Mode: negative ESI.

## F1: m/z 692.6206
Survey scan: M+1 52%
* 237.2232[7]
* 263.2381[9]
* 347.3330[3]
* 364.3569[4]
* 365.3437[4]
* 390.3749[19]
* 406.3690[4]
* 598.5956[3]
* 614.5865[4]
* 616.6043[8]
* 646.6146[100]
The ion is C43H82NO5-. Likely class: Sphingolipids. RT 12.9 min. Energy setting: 25.
Assigned peaks: 237.2232 = C16H29O- | 263.2381 = C18H31O- | 390.3749 = C26H48NO- | 616.6043 = C41H78NO2- (loss of C2H4O3) | 646.6146 = C42H80NO3- (loss of CH2O2)

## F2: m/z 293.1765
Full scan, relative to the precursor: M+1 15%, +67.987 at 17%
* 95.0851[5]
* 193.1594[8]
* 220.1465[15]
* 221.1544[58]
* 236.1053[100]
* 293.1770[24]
C17H25O4-; most likely C17H26O4 as [M-H]-. No structure assigned. RT 12.9 min. Energy setting: 25.
Assigned peaks: 193.1594 = C13H21O- (loss of C4H4O3) | 220.1465 = C14H20O2-• | 221.1544 = C14H21O2- (loss of C3H4O2) | 236.1053 = C13H16O4-• | 293.1770 = precursor
Candidates for C17H26O4 [M-H]-, with the chance of each: CC(C)(C)C1=CC(O)(CCC(=O)O)C=C(C(C)(C)C)C1=O: 0.37 | CCOC(=O)C1=CC(O)(C(C)(C)C)C(=O)C(C(C)(C)C)=C1: 0.04 | (3,5-ditert-butyl-4-hydroxyphenyl) 3-hydroxypropanoate, CC(C)(C)c1cc(OC(=O)CCO)cc(C(C)(C)C)c1O: 0.04 | none of these: 0.55

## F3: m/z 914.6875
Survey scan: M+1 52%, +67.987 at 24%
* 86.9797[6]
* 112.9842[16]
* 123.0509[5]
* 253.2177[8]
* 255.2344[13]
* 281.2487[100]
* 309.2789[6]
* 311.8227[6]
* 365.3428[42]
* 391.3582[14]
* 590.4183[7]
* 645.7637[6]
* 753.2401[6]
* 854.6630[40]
Head-group and chain ions give phosphatidylcholine: PC 18:1_24:1, C50H96NO8P, [M+HCOO]-. Chain lengths come from the fragments; sn-positions and double-bond positions are open. RT 12.8 min. Energy setting: 25.
Assigned peaks: 253.2177 = C16H29O2- | 281.2487 = C18H33O2- | 309.2789 = C20H37O2- | 365.3428 = C24H45O2- | 391.3582 = C26H47O2- | 590.4183 = C31H61NO7P- | 854.6630 = C49H93NO8P- (loss of C2H4O2)

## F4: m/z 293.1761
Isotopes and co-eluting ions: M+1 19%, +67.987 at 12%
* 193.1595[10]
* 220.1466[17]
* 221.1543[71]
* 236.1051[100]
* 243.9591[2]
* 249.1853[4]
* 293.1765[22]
The ion is C17H25O4-. RT 13.0 min. Energy setting: 25.
Assigned peaks: 193.1595 = C13H21O- (loss of C4H4O3) | 220.1466 = C14H20O2-• | 221.1543 = C14H21O2- (loss of C3H4O2) | 236.1051 = C13H16O4-• | 249.1853 = C16H25O2- (loss of CO2) | 293.1765 = precursor

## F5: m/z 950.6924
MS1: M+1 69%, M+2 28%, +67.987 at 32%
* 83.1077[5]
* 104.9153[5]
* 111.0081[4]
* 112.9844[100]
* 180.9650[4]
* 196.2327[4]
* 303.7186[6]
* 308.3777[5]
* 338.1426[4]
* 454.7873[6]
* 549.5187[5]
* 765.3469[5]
No annotation. RT 13.0 min. Energy setting: 25.

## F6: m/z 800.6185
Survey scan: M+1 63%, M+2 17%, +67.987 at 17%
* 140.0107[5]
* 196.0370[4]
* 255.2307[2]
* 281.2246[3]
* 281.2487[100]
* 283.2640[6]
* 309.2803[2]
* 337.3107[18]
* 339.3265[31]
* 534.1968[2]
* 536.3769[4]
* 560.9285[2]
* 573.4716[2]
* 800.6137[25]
Fragments are those of a phosphatidylethanolamine. Mass fits PE 18:1_22:0, C45H88NO8P, as [M-H]-. RT 13.0 min. Energy setting: 25.
Assigned peaks: 281.2487 = C18H33O2- | 283.2640 = C18H35O2- | 337.3107 = C22H41O2- | 339.3265 = C22H43O2- | 800.6137 = precursor

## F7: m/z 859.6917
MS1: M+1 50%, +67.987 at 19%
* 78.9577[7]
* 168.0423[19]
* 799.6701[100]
Lipid: SM 42:1;O2 (C47H95N2O6P, [M+HCOO]-). Only the total of carbons and double bonds is known. RT 12.9 min. Energy setting: 25.
Assigned peaks: 168.0423 = C4H11NO4P- | 799.6701 = C46H92N2O6P- (loss of C2H4O2)

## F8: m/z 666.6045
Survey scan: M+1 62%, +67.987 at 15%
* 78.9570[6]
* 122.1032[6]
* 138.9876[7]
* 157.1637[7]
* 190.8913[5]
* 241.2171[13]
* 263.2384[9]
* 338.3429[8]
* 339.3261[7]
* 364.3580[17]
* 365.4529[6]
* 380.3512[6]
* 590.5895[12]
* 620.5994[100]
The ion is C41H80NO5-. Likely class: Sphingolipids. RT 13.0 min. Energy setting: 25.
Assigned peaks: 241.2171 = C15H29O2- | 263.2384 = C18H31O- | 338.3429 = C22H44NO- | 339.3261 = C22H43O2- | 364.3580 = C24H46NO- | 590.5895 = C39H76NO2- (loss of C2H4O3) | 620.5994 = C40H78NO3- (loss of CH2O2)

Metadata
Sample origin: Homo sapiens
Instrument: Thermo Q Exactive Orbitrap
Study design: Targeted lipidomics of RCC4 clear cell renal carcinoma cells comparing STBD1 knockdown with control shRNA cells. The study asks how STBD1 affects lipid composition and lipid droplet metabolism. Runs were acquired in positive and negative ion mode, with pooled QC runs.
Material: renal cancer cells
Genotype: STBD1 knockdown (shSTBD1)
Medium: DMEM with 10% fetal bovine serum
Method: negative ion mode
Extract: methanol-chloroform lipid extraction
Strain: RCC4
Project: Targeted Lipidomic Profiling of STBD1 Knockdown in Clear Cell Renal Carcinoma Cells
